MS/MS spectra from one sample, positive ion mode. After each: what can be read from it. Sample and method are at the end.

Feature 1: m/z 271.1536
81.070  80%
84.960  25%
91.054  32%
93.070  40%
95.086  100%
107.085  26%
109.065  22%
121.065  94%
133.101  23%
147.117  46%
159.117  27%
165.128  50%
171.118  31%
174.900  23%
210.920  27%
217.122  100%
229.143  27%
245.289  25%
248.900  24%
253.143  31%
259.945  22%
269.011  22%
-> Likely formula C14H22O5 ([M+H]+, ion C14H23O5+). (p = 0.91). Elutes at 234 s.
Fragment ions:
253.143 = C14H21O4+ (loss of H2O)
229.143 = C12H21O4+ (loss of C2H2O)
217.122 = C14H17O2+ (loss of 3 H2O)
171.118 = C13H15+ (loss of CH8O5)
165.128 = C11H17O+ (loss of C3H6O4)
159.117 = C12H15+ (loss of C2H8O5)
147.117 = C11H15+ (loss of C3H8O5)
133.101 = C10H13+ (loss of C4H10O5)
121.065 = C8H9O+ (loss of C6H14O4)
109.065 = C7H9O+ (loss of C7H14O4)
107.085 = C8H11+ (loss of C6H12O5)
95.086 = C7H11+ (loss of C7H12O5)
93.070 = C7H9+ (loss of C7H14O5)
91.054 = C7H7+ (loss of C7H16O5)
81.070 = C6H9+ (loss of C8H14O5)

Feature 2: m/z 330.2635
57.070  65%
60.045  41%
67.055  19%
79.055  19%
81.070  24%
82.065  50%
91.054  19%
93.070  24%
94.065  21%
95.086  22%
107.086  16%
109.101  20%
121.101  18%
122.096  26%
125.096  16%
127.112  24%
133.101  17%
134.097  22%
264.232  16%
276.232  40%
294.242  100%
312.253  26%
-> Likely formula C18H35NO4 ([M+H]+, ion C18H36NO4+). (p = 0.96). Elutes at 225 s.
Fragment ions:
312.253 = C18H34NO3+ (loss of H2O)
294.242 = C18H32NO2+ (loss of 2 H2O)
276.232 = C18H30NO+ (loss of 3 H2O)
264.232 = C17H30NO+ (loss of CH6O3)
134.097 = C9H12N+ (loss of C9H24O4)
133.101 = C10H13+ (loss of C8H23NO4)
127.112 = C8H15O+
125.096 = C8H13O+
122.096 = C8H12N+
121.101 = C9H13+
109.101 = C8H13+
107.086 = C8H11+
95.086 = C7H11+
94.065 = C6H8N+
93.070 = C7H9+
91.054 = C7H7+
82.065 = C5H8N+
81.070 = C6H9+
79.055 = C6H7+
67.055 = C5H7+
60.045 = C2H6NO+
57.070 = C4H9+

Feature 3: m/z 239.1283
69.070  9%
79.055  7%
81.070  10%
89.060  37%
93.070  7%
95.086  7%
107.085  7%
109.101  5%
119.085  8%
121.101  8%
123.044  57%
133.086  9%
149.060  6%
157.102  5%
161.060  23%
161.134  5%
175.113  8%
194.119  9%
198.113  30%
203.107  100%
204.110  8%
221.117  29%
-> Composition C13H19O4+; not identified further. (p = 0.99). Elutes at 220 s.
Fragment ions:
221.117 = C13H17O3+ (loss of H2O)
203.107 = C13H15O2+ (loss of 2 H2O)
175.113 = C12H15O+ (loss of CH2O2 + H2O)
161.060 = C10H9O2+ (loss of C3H10O2)
157.102 = C12H13+ (loss of CH6O4)
149.060 = C9H9O2+ (loss of C4H10O2)
133.086 = C6H13O3+ (loss of C7H6O)
123.044 = C7H7O2+ (loss of C6H12O2)
121.101 = C9H13+ (loss of C4H6O4)
119.085 = C9H11+ (loss of C4H8O4)
109.101 = C8H13+ (loss of C5H6O4)
107.085 = C8H11+ (loss of C5H8O4)
95.086 = C7H11+ (loss of C6H8O4)
93.070 = C7H9+ (loss of C6H10O4)
89.060 = C4H9O2+ (loss of C9H10O2)
81.070 = C6H9+ (loss of C7H10O4)
79.055 = C6H7+ (loss of C7H12O4)
69.070 = C5H9+ (loss of C8H10O4)

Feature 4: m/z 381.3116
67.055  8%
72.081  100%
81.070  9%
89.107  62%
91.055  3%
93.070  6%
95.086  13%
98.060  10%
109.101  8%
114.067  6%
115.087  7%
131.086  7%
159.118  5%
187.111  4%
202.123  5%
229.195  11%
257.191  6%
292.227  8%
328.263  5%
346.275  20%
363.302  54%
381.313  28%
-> Likely formula C22H40N2O3 ([M+H]+, ion C22H41N2O3+). (p = 0.82). Elutes at 247 s.
Candidates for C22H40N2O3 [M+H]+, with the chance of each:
0.11 CCCCCC(O)C=CC1CCC(=O)C1CCCCC(=O)NCCCCN (in silico)
0.89 none of these
Fragment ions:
381.313 = C22H41N2O3+ (precursor)
363.302 = C22H39N2O2+ (loss of H2O)
346.275 = C22H36NO2+ (loss of H2O + NH3)
328.263 = C22H34NO+ (loss of 2 H2O + NH3)
292.227 = C18H30NO2+ (loss of C4H11NO)
202.123 = C13H16NO+ (loss of C9H25NO2)
187.111 = C13H15O+ (loss of C9H26N2O2)
159.118 = C12H15+
131.086 = C10H11+
115.087 = C5H11N2O+
109.101 = C8H13+
98.060 = C5H8NO+
95.086 = C7H11+
93.070 = C7H9+
89.107 = C4H13N2+
81.070 = C6H9+
72.081 = C4H10N+
67.055 = C5H7+

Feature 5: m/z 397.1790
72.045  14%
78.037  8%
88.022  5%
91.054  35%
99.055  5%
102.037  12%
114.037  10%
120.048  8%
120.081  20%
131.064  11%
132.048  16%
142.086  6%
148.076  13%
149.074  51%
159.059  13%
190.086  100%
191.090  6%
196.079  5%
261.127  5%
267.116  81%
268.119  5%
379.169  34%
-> Likely formula C19H28N2O5S ([M+H]+, ion C19H29N2O5S+). (p = 0.98). Elutes at 230 s.
Candidates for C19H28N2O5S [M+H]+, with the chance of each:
0.24 CC(C)(CO)C(O)C(=O)NCCC(=O)NCCSC(=O)Cc1ccccc1 (in silico)
0.76 none of these
Fragment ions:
379.169 = C19H27N2O4S+ (loss of H2O)
267.116 = C13H19N2O2S+ (loss of C6H10O3)
261.127 = C11H21N2O3S+ (loss of C8H8O2)
196.079 = C10H14NOS+
190.086 = C11H12NO2+
159.059 = C6H11N2OS+
149.074 = C5H13N2OS+
148.076 = C9H10NO+
142.086 = C7H12NO2+
132.048 = C5H10NOS+
131.064 = C5H11N2S+
120.081 = C8H10N+
120.048 = C4H10NOS+
114.037 = C5H8NS+
102.037 = C4H8NS+
99.055 = C4H7N2O+
91.054 = C7H7+
88.022 = C3H6NS+
78.037 = C2H8NS+
72.045 = C3H6NO+

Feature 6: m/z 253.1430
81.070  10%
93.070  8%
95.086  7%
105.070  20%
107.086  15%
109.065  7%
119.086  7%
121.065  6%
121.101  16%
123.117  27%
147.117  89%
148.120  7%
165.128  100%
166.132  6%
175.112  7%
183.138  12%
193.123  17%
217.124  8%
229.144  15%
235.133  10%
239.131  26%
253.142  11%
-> Composition C14H21O4+; not identified further. (p = 0.99). Elutes at 223 s.
Fragment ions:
253.142 = C14H21O4+ (precursor)
235.133 = C14H19O3+ (loss of H2O)
217.124 = C14H17O2+ (loss of 2 H2O)
193.123 = C12H17O2+ (loss of C2H4O2)
183.138 = C11H19O2+ (loss of C3H2O2)
175.112 = C12H15O+ (loss of C2H6O3)
165.128 = C11H17O+ (loss of C3H4O3)
147.117 = C11H15+ (loss of C3H6O4)
123.117 = C9H15+ (loss of C5H6O4)
121.101 = C9H13+ (loss of C5H8O4)
121.065 = C8H9O+ (loss of C6H12O3)
119.086 = C9H11+ (loss of C5H10O4)
109.065 = C7H9O+ (loss of C7H12O3)
107.086 = C8H11+ (loss of C6H10O4)
105.070 = C8H9+ (loss of C6H12O4)
95.086 = C7H11+ (loss of C7H10O4)
93.070 = C7H9+ (loss of C7H12O4)
81.070 = C6H9+ (loss of C8H12O4)

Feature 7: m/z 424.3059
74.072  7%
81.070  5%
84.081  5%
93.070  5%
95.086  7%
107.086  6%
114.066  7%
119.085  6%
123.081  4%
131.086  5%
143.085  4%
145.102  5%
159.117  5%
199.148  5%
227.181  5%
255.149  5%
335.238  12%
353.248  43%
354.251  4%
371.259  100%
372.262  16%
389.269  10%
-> Composition C24H42NO5+; not identified further. Class: Steroids and steroid derivatives. (p = 1.00). Elutes at 251 s.
Fragment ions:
389.269 = C24H37O4+ (loss of H2O + NH3)
371.259 = C24H35O3+ (loss of 2 H2O + NH3)
353.248 = C24H33O2+ (loss of H9NO3)
335.238 = C24H31O+ (loss of H11NO4)
199.148 = C15H19+
159.117 = C12H15+
145.102 = C11H13+
143.085 = C11H11+
131.086 = C10H11+
123.081 = C8H11O+
119.085 = C9H11+
107.086 = C8H11+
95.086 = C7H11+
93.070 = C7H9+
81.070 = C6H9+

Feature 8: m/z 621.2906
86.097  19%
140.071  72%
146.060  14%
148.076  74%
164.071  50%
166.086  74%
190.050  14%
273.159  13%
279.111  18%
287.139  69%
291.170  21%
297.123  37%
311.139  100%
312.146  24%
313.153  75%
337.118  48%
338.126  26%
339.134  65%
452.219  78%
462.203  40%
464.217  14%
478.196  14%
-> Likely formula C33H40N4O8 ([M+H]+, ion C33H41N4O8+). Class: Tetrapyrroles and derivatives. (p = 0.97). Elutes at 223 s.
Fragment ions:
478.196 = C26H28N3O6+ (loss of C7H13NO2)
464.217 = C26H30N3O5+ (loss of C7H11NO3)
462.203 = C26H28N3O5+ (loss of C7H13NO3)
452.219 = C25H30N3O5+ (loss of C8H11NO3)
339.134 = C19H19N2O4+
338.126 = C19H18N2O4+•
337.118 = C19H17N2O4+
313.153 = C18H21N2O3+
312.146 = C15H22NO6+
311.139 = C18H19N2O3+
297.123 = C17H17N2O3+
291.170 = C16H23N2O3+
287.139 = C16H19N2O3+
279.111 = C14H17NO5+•
273.159 = C16H21N2O2+
190.050 = C10H8NO3+
166.086 = C9H12NO2+
164.071 = C9H10NO2+
148.076 = C9H10NO+
146.060 = C9H8NO+
140.071 = C7H10NO2+
86.097 = C5H12N+

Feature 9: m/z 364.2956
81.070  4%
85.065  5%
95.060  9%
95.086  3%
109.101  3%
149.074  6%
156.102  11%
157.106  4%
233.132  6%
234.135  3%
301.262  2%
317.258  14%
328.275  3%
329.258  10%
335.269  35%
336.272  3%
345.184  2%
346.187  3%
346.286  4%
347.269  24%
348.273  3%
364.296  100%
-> Composition C21H38N3O2+; not identified further. (p = 0.99). Elutes at 232 s.
Fragment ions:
364.296 = C21H38N3O2+ (precursor)
347.269 = C21H35N2O2+ (loss of NH3)
346.286 = C21H36N3O+ (loss of H2O)
335.269 = C20H35N2O2+ (loss of CH3N)
329.258 = C21H33N2O+ (loss of H2O + NH3)
328.275 = C21H34N3+ (loss of 2 H2O)
317.258 = C20H33N2O+ (loss of CH5NO)
301.262 = C20H33N2+ (loss of CH5NO2)
156.102 = C8H14NO2+
109.101 = C8H13+
95.086 = C7H11+
95.060 = C5H7N2+
85.065 = C5H9O+
81.070 = C6H9+

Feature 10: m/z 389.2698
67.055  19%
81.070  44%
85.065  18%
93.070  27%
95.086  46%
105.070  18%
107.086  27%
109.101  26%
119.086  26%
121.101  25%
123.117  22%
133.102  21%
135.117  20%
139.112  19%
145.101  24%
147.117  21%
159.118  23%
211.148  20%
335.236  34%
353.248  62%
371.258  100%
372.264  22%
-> Composition C24H37O4+; not identified further. Class: Steroids and steroid derivatives. Possibly formed in the source. (p = 1.00). Elutes at 254 s.
Fragment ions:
371.258 = C24H35O3+ (loss of H2O)
353.248 = C24H33O2+ (loss of 2 H2O)
335.236 = C24H31O+ (loss of 3 H2O)
211.148 = C16H19+ (loss of C8H18O4)
159.118 = C12H15+
147.117 = C11H15+
145.101 = C11H13+
139.112 = C9H15O+
135.117 = C10H15+
133.102 = C10H13+
123.117 = C9H15+
121.101 = C9H13+
119.086 = C9H11+
109.101 = C8H13+
107.086 = C8H11+
105.070 = C8H9+
95.086 = C7H11+
93.070 = C7H9+
85.065 = C5H9O+
81.070 = C6H9+
67.055 = C5H7+

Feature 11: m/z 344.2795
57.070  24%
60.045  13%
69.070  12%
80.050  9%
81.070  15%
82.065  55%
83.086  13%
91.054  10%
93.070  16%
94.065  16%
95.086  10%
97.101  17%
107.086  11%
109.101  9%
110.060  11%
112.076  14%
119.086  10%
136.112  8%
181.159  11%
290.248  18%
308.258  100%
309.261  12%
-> Composition C19H38NO4+; not identified further. (p = 0.99). Elutes at 231 s.
Fragment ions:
308.258 = C19H34NO2+ (loss of 2 H2O)
290.248 = C19H32NO+ (loss of 3 H2O)
181.159 = C12H21O+ (loss of C7H17NO3)
136.112 = C9H14N+
119.086 = C9H11+
112.076 = C6H10NO+
110.060 = C6H8NO+
109.101 = C8H13+
107.086 = C8H11+
97.101 = C7H13+
95.086 = C7H11+
94.065 = C6H8N+
93.070 = C7H9+
91.054 = C7H7+
83.086 = C6H11+
82.065 = C5H8N+
81.070 = C6H9+
80.050 = C5H6N+
69.070 = C5H9+
60.045 = C2H6NO+
57.070 = C4H9+

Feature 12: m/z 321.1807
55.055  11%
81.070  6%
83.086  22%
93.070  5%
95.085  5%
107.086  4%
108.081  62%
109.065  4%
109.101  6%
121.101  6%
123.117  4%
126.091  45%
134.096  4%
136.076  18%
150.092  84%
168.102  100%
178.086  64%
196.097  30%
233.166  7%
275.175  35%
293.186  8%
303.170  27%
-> Likely formula C17H24N2O4 ([M+H]+, ion C17H25N2O4+). (p = 0.91). Elutes at 219 s.
Fragment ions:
303.170 = C17H23N2O3+ (loss of H2O)
293.186 = C16H25N2O3+ (loss of CO)
275.175 = C16H23N2O2+ (loss of CH2O2)
196.097 = C10H14NO3+ (loss of C7H11NO)
178.086 = C10H12NO2+ (loss of C7H13NO2)
168.102 = C9H14NO2+ (loss of C8H11NO2)
150.092 = C9H12NO+ (loss of C8H13NO3)
136.076 = C8H10NO+ (loss of C9H15NO3)
126.091 = C7H12NO+ (loss of C10H13NO3)
121.101 = C9H13+
109.101 = C8H13+
108.081 = C7H10N+
107.086 = C8H11+
95.085 = C7H11+
93.070 = C7H9+
83.086 = C6H11+
81.070 = C6H9+
55.055 = C4H7+

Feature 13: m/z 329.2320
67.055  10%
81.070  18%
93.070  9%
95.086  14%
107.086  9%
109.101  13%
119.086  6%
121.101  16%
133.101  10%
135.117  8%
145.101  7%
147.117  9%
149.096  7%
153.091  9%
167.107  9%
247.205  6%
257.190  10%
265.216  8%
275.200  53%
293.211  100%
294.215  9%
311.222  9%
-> Composition C18H33O5+; not identified further. Class: Fatty Acyls. (p = 1.00). Elutes at 255 s.
Fragment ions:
311.222 = C18H31O4+ (loss of H2O)
293.211 = C18H29O3+ (loss of 2 H2O)
275.200 = C18H27O2+ (loss of 3 H2O)
265.216 = C17H29O2+ (loss of CH2O2 + H2O)
257.190 = C18H25O+ (loss of H8O4)
247.205 = C17H27O+ (loss of CH6O4)
167.107 = C10H15O2+ (loss of C8H18O3)
153.091 = C9H13O2+ (loss of C9H20O3)
149.096 = C10H13O+ (loss of C8H20O4)
147.117 = C11H15+ (loss of C7H18O5)
145.101 = C11H13+ (loss of C7H20O5)
135.117 = C10H15+ (loss of C8H18O5)
133.101 = C10H13+ (loss of C8H20O5)
121.101 = C9H13+
119.086 = C9H11+
109.101 = C8H13+
107.086 = C8H11+
95.086 = C7H11+
93.070 = C7H9+
81.070 = C6H9+
67.055 = C5H7+

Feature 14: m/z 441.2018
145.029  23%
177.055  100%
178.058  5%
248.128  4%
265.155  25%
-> [M+H]+ of Diferuloyl putrescine (C24H28N2O6); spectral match. c1(C=CC(=O)NCCCCNC(=O)C=Cc2ccc(O)c(OC)c2)ccc(O)c(OC)c1. Class: Benzenoids / Phenols. Elutes at 224 s.
Fragment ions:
265.155 = C14H21N2O3+ from *NCCCCNC(=O)C=Cc1ccc(O)c(OC)c1
248.128 = C14H18NO3+ from *CCCCNC(=O)C=Cc1ccc(O)c(OC)c1
177.055 = C10H9O3+ feruloyl acylium
145.029 = C9H5O2+

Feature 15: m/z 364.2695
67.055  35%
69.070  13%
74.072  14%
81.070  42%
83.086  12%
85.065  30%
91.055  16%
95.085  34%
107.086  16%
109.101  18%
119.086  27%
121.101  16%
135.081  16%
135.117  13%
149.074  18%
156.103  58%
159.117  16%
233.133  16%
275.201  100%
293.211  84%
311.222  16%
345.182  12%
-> Composition C18H38NO6+; not identified further. Class: Fatty Acyls. (p = 1.00). Elutes at 251 s.
Fragment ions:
311.222 = C18H31O4+ (loss of 2 H2O + NH3)
293.211 = C18H29O3+ (loss of H9NO3)
275.201 = C18H27O2+ (loss of H11NO4)
159.117 = C12H15+
156.103 = C8H14NO2+
135.117 = C10H15+
135.081 = C9H11O+
121.101 = C9H13+
119.086 = C9H11+
109.101 = C8H13+
107.086 = C8H11+
95.085 = C7H11+
91.055 = C7H7+
85.065 = C5H9O+
83.086 = C6H11+
81.070 = C6H9+
69.070 = C5H9+
67.055 = C5H7+

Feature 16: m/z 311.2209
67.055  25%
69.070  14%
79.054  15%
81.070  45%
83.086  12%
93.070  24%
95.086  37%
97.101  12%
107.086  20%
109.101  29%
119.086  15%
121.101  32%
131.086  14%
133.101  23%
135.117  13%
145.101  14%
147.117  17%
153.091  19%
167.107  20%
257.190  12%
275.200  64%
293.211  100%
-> Composition C18H31O4+; not identified further. Class: Fatty Acyls. (p = 1.00) Possibly an in-source product of scan 15. Elutes at 255 s.
Fragment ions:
293.211 = C18H29O3+ (loss of H2O)
275.200 = C18H27O2+ (loss of 2 H2O)
257.190 = C18H25O+ (loss of 3 H2O)
167.107 = C10H15O2+ (loss of C8H16O2)
153.091 = C9H13O2+ (loss of C9H18O2)
147.117 = C11H15+ (loss of C7H16O4)
145.101 = C11H13+ (loss of C7H18O4)
135.117 = C10H15+ (loss of C8H16O4)
133.101 = C10H13+ (loss of C8H18O4)
131.086 = C10H11+ (loss of C8H20O4)
121.101 = C9H13+ (loss of C9H18O4)
119.086 = C9H11+ (loss of C9H20O4)
109.101 = C8H13+
107.086 = C8H11+
97.101 = C7H13+
95.086 = C7H11+
93.070 = C7H9+
83.086 = C6H11+
81.070 = C6H9+
79.054 = C6H7+
69.070 = C5H9+
67.055 = C5H7+

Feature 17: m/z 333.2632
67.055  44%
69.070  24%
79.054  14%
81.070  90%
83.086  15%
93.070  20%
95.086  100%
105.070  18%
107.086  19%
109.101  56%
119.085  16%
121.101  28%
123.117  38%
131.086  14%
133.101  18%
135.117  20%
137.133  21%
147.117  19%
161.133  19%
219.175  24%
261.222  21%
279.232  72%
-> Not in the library, but it fragments like 13,14-dihydro Prostaglandin F1-alpha (CCCCCC(O)CCC1C(O)CC(O)C1CCCCCCC(=O)O) offset by -26.0157 = -C2H2. Ion C18H37O5+, neutral C18H36O5. Suggests C2H2 fewer. The scaffold is a hypothesis. Elutes at 254 s.
Fragment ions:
279.232 = C18H31O2+ (loss of 3 H2O)
261.222 = C18H29O+ (loss of H8O4)
161.133 = C12H17+ (loss of C6H20O5)
147.117 = C11H15+ (loss of C7H22O5)
137.133 = C10H17+ (loss of C8H20O5)
135.117 = C10H15+ (loss of C8H22O5)
133.101 = C10H13+
131.086 = C10H11+
123.117 = C9H15+
121.101 = C9H13+
119.085 = C9H11+
109.101 = C8H13+
107.086 = C8H11+
105.070 = C8H9+
95.086 = C7H11+
93.070 = C7H9+
83.086 = C6H11+
81.070 = C6H9+
79.054 = C6H7+
69.070 = C5H9+
67.055 = C5H7+

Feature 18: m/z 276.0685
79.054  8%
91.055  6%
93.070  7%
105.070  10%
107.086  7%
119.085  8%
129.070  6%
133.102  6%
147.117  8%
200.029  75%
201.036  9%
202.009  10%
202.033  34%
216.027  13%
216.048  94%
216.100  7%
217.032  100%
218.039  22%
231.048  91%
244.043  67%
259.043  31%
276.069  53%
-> Composition C14H14NO3S+; not identified further. (p = 0.90). Elutes at 251 s.
Fragment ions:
276.069 = C14H14NO3S+ (precursor)
259.043 = C14H11O3S+ (loss of NH3)
244.043 = C13H10NO2S+ (loss of CH4O)
231.048 = C13H11O2S+ (loss of CH3NO)
218.039 = C12H10O2S+•
217.032 = C12H9O2S+ (loss of C2H5NO)
216.048 = C12H10NOS+ (loss of C2H4O2)
202.033 = C11H8NOS+ (loss of C3H6O2)
202.009 = C11H6O2S+•
200.029 = C12H8OS+•
129.070 = C10H9+ (loss of C4H5NO3S)
119.085 = C9H11+ (loss of C5H3NO3S)
107.086 = C8H11+ (loss of C6H3NO3S)
105.070 = C8H9+ (loss of C6H5NO3S)
93.070 = C7H9+ (loss of C7H5NO3S)
91.055 = C7H7+ (loss of C7H7NO3S)
79.054 = C6H7+ (loss of C8H7NO3S)

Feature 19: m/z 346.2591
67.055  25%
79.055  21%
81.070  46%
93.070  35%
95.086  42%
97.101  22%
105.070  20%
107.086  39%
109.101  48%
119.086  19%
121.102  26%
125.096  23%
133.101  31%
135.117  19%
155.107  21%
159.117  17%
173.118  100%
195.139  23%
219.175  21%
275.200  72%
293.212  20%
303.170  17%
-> Likely formula C18H32O5 ([M+NH4]+, ion C18H36NO5+). Class: Fatty Acyls. (p = 0.98). Elutes at 251 s.
Fragment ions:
293.212 = C18H29O3+ (loss of 2 H2O + NH3)
275.200 = C18H27O2+ (loss of H9NO3)
219.175 = C15H23O+ (loss of C3H13NO4)
173.118 = C9H17O3+ (loss of C9H19NO2)
159.117 = C12H15+ (loss of C6H21NO5)
155.107 = C9H15O2+ (loss of C9H21NO3)
135.117 = C10H15+
133.101 = C10H13+
125.096 = C8H13O+
121.102 = C9H13+
119.086 = C9H11+
109.101 = C8H13+
107.086 = C8H11+
105.070 = C8H9+
97.101 = C7H13+
95.086 = C7H11+
93.070 = C7H9+
81.070 = C6H9+
79.055 = C6H7+
67.055 = C5H7+

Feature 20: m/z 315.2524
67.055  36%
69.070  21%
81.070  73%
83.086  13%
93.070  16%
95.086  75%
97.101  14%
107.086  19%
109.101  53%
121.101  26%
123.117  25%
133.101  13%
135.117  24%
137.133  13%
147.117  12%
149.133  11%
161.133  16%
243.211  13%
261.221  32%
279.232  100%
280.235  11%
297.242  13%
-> Likely formula C18H34O4 ([M+H]+, ion C18H35O4+). (p = 0.81). Elutes at 259 s.
Candidates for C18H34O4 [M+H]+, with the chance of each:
0.10 18-hydroxy-(9,10)-epoxy-octadecanoate, O=C(O)CCCCCCCC1OC1CCCCCCCCO
0.90 none of these
Fragment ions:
297.242 = C18H33O3+ (loss of H2O)
279.232 = C18H31O2+ (loss of 2 H2O)
261.221 = C18H29O+ (loss of 3 H2O)
243.211 = C18H27+ (loss of H8O4)
161.133 = C12H17+ (loss of C6H18O4)
149.133 = C11H17+ (loss of C7H18O4)
147.117 = C11H15+ (loss of C7H20O4)
137.133 = C10H17+ (loss of C8H18O4)
135.117 = C10H15+ (loss of C8H20O4)
133.101 = C10H13+ (loss of C8H22O4)
123.117 = C9H15+ (loss of C9H20O4)
121.101 = C9H13+ (loss of C9H22O4)
109.101 = C8H13+
107.086 = C8H11+
97.101 = C7H13+
95.086 = C7H11+
93.070 = C7H9+
83.086 = C6H11+
81.070 = C6H9+
69.070 = C5H9+
67.055 = C5H7+

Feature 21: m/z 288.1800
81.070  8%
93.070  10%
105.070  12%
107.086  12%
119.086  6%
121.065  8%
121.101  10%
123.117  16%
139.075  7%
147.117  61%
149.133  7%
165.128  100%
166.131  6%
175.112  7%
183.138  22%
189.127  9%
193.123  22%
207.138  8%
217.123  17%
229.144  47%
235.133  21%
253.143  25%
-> Likely formula C14H22O5 ([M+NH4]+, ion C14H26NO5+). (p = 0.99). Elutes at 222 s.
Fragment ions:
253.143 = C14H21O4+ (loss of H2O + NH3)
235.133 = C14H19O3+ (loss of 2 H2O + NH3)
229.144 = C12H21O4+ (loss of C2H5NO)
217.123 = C14H17O2+ (loss of H9NO3)
207.138 = C13H19O2+ (loss of CH7NO3)
193.123 = C12H17O2+ (loss of C2H9NO3)
189.127 = C13H17O+ (loss of CH9NO4)
183.138 = C11H19O2+ (loss of C3H7NO3)
175.112 = C12H15O+ (loss of C2H11NO4)
165.128 = C11H17O+ (loss of C3H9NO4)
149.133 = C11H17+ (loss of C3H9NO5)
147.117 = C11H15+ (loss of C3H11NO5)
139.075 = C8H11O2+ (loss of C6H15NO3)
123.117 = C9H15+ (loss of C5H11NO5)
121.101 = C9H13+ (loss of C5H13NO5)
121.065 = C8H9O+ (loss of C6H17NO4)
119.086 = C9H11+ (loss of C5H15NO5)
107.086 = C8H11+ (loss of C6H15NO5)
105.070 = C8H9+ (loss of C6H17NO5)
93.070 = C7H9+ (loss of C7H17NO5)
81.070 = C6H9+

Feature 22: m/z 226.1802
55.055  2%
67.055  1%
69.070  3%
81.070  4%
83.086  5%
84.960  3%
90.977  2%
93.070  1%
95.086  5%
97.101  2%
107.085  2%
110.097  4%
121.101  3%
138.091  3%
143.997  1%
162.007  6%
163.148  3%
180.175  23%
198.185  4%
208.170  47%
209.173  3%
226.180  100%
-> Composition C13H24NO2+; not identified further. (p = 0.99). Elutes at 258 s.
Fragment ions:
226.180 = C13H24NO2+ (precursor)
208.170 = C13H22NO+ (loss of H2O)
198.185 = C12H24NO+ (loss of CO)
180.175 = C12H22N+ (loss of CH2O2)
163.148 = C12H19+ (loss of CH5NO2)
138.091 = C8H12NO+ (loss of C5H12O)
121.101 = C9H13+ (loss of C4H11NO2)
110.097 = C7H12N+ (loss of C6H12O2)
107.085 = C8H11+ (loss of C5H13NO2)
97.101 = C7H13+ (loss of C6H11NO2)
95.086 = C7H11+ (loss of C6H13NO2)
83.086 = C6H11+ (loss of C7H13NO2)
81.070 = C6H9+ (loss of C7H15NO2)
69.070 = C5H9+ (loss of C8H15NO2)
55.055 = C4H7+ (loss of C9H17NO2)

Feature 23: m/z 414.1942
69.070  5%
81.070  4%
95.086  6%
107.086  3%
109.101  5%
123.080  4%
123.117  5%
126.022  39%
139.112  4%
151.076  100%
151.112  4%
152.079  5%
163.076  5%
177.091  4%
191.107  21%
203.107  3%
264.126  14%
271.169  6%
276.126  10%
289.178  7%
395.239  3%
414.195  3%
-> Likely formula C20H31NO6S ([M+H]+, ion C20H32NO6S+). (p = 0.98). Elutes at 236 s.
Candidates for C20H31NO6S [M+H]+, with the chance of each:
0.21 Cc1c(O)cc2c(c1C)OC(C)(CCCC(C)C(=O)NCCS(=O)(=O)O)CC2 (in silico)
0.79 none of these
Fragment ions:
414.195 = C20H32NO6S+ (precursor)
276.126 = C12H22NO4S+ (loss of C8H10O2)
271.169 = C18H23O2+ (loss of C2H9NO4S)
264.126 = C11H22NO4S+ (loss of C9H10O2)
191.107 = C12H15O2+
163.076 = C10H11O2+
151.112 = C10H15O+
151.076 = C9H11O2+
139.112 = C9H15O+
126.022 = C2H8NO3S+
123.117 = C9H15+
109.101 = C8H13+
95.086 = C7H11+
69.070 = C5H9+

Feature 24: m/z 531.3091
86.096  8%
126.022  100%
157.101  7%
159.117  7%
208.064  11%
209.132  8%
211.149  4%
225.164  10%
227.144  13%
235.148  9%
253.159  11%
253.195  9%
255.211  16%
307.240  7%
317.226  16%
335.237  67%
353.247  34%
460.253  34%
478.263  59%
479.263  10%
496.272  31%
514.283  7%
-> Level 3: related to the [M+NH4]+ ion of a known compound, CC(CCC(=O)O)C1CCC2C3C(O)CC4CC(NCCS(=O)(=O)O)CCC4(C)C3CC(O)C12C, with -H2 (-2.0157 Da). Formula C26H43NO7S, [M+NH4]+. Treat the relationship as a lead only. Elutes at 229 s.
Fragment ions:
514.283 = C26H44NO7S+ (loss of NH3)
496.272 = C26H42NO6S+ (loss of H2O + NH3)
478.263 = C26H40NO5S+ (loss of 2 H2O + NH3)
460.253 = C26H38NO4S+ (loss of H9NO3)
307.240 = C15H35N2O2S+
227.144 = C16H19O+
225.164 = C17H21+
211.149 = C16H19+
159.117 = C12H15+
157.101 = C12H13+
126.022 = C2H8NO3S+

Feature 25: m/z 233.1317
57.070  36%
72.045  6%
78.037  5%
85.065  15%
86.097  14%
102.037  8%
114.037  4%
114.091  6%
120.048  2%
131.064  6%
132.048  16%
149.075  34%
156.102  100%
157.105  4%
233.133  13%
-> Likely formula C10H20N2O2S ([M+H]+, ion C10H21N2O2S+). Class: Carboxylic acids and derivatives. (p = 0.99). Elutes at 224 s.
Candidates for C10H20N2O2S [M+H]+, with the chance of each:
0.15 CCC(C)C(=O)NCCC(=O)NCCS (in silico)
0.85 none of these
Fragment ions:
233.133 = C10H21N2O2S+ (precursor)
156.102 = C8H14NO2+ (loss of C2H7NS)
149.075 = C5H13N2OS+ (loss of C5H8O)
132.048 = C5H10NOS+ (loss of C5H11NO)
131.064 = C5H11N2S+ (loss of C5H10O2)
114.091 = C6H12NO+ (loss of C4H9NOS)
114.037 = C5H8NS+ (loss of C5H13NO2)
102.037 = C4H8NS+ (loss of C6H13NO2)
86.097 = C5H12N+ (loss of C5H9NO2S)
85.065 = C5H9O+ (loss of C5H12N2OS)
78.037 = C2H8NS+ (loss of C8H13NO2)
72.045 = C3H6NO+ (loss of C7H15NOS)
57.070 = C4H9+ (loss of C6H12N2O2S)
